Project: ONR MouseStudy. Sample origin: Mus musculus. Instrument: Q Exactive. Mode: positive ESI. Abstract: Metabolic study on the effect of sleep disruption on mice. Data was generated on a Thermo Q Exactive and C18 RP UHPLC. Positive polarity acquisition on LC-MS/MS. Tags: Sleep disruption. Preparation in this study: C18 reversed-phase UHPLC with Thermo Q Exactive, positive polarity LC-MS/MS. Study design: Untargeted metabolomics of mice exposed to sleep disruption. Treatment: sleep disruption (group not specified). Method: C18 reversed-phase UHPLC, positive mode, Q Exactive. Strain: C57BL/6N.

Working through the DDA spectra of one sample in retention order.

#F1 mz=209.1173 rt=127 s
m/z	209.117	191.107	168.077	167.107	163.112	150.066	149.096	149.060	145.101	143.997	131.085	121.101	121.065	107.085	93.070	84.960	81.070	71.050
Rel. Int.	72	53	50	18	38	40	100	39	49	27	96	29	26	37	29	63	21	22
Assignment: The ion is C12H17O3+.
Fragment ions: 209.117: C12H17O3+ (precursor); 191.107: C12H15O2+ (H2O lost); 167.107: C10H15O2+ (C2H2O lost); 163.112: C11H15O+ (CH2O2 lost); 149.096: C10H13O+ (C2H4O2 lost); 149.060: C9H9O2+ (C3H8O lost); 145.101: C11H13+ (CH2O2 + H2O lost); 131.085: C10H11+ (C2H6O3 lost); 121.101: C9H13+ (C3H4O3 lost); 121.065: C8H9O+ (C4H8O2 lost); 107.085: C8H11+; 93.070: C7H9+; 81.070: C6H9+; 71.050: C4H7O+
Possible structures (probability): 12-hydroxyjasmonic acid, O=C(O)CC1CCC(=O)C1CC=CCCO as [M+H-H2O]+ (0.08); 4'-hydroxyjasmonic acid, CC(O)C=CCC1C(=O)CCC1CC(=O)O as [M+H-H2O]+ (0.04); 2-[4-oxo-5-[(Z)-pent-2-enyl]cyclopent-2-en-1-yl]acetic acid, CCC=CCC1C(=O)C=CC1CC(=O)O as [M+H]+ (0.04); none of these (0.84)

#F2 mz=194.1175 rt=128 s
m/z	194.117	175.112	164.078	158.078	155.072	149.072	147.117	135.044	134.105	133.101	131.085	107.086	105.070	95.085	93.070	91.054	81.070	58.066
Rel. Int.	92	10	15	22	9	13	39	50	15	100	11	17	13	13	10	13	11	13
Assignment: The ion is C11H16NO2+.
Fragment ions: 194.117: C11H16NO2+ (precursor); 135.044: C8H7O2+ (C3H9N lost); 133.101: C10H13+ (CH3NO2 lost); 131.085: C10H11+ (CH5NO2 lost); 107.086: C8H11+ (C3H5NO2 lost); 105.070: C8H9+ (C3H7NO2 lost); 95.085: C7H11+ (C4H5NO2 lost); 93.070: C7H9+; 91.054: C7H7+; 81.070: C6H9+; 58.066: C3H8N+

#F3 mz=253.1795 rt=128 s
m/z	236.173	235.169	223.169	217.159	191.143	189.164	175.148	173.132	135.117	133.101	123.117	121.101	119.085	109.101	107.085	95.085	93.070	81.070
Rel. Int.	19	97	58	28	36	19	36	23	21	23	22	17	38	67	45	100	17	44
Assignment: C15H25O3+; most likely C15H24O3 as [M+H]+. No structure assigned.
Fragment ions: 235.169: C15H23O2+ (H2O lost); 223.169: C14H23O2+ (CH2O lost); 217.159: C15H21O+ (2 H2O lost); 191.143: C13H19O+ (C2H6O2 lost); 189.164: C14H21+ (CH2O2 + H2O lost); 175.148: C13H19+ (C2H6O3 lost); 173.132: C13H17+ (C2H8O3 lost); 135.117: C10H15+; 133.101: C10H13+; 123.117: C9H15+; 121.101: C9H13+; 119.085: C9H11+; 109.101: C8H13+; 107.085: C8H11+; 95.085: C7H11+; 93.070: C7H9+; 81.070: C6H9+

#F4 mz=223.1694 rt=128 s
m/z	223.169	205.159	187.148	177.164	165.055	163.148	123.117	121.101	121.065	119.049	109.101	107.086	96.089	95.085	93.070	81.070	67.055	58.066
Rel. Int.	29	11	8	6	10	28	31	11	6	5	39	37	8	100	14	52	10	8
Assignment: The ion is C14H23O2+.
Fragment ions: 223.169: C14H23O2+ (precursor); 205.159: C14H21O+ (H2O lost); 187.148: C14H19+ (2 H2O lost); 177.164: C13H21+ (CH2O2 lost); 163.148: C12H19+ (C2H4O2 lost); 123.117: C9H15+; 121.101: C9H13+; 121.065: C8H9O+; 119.049: C8H7O+; 109.101: C8H13+; 107.086: C8H11+; 95.085: C7H11+; 93.070: C7H9+; 81.070: C6H9+; 67.055: C5H7+

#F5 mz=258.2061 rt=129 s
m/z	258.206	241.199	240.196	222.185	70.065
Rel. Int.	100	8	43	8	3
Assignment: C14H28NO3+; most likely C14H27NO3 as [M+H]+. No structure assigned.
Fragment ions: 258.206: C14H28NO3+ (precursor); 240.196: C14H26NO2+ (H2O lost); 222.185: C14H24NO+ (2 H2O lost); 70.065: C4H8N+
Possible structures for C14H27NO3 [M+H]+ (probability): CC1NC(CCCCCCCC(=O)O)CCC1O (0.21); none of these (0.79)
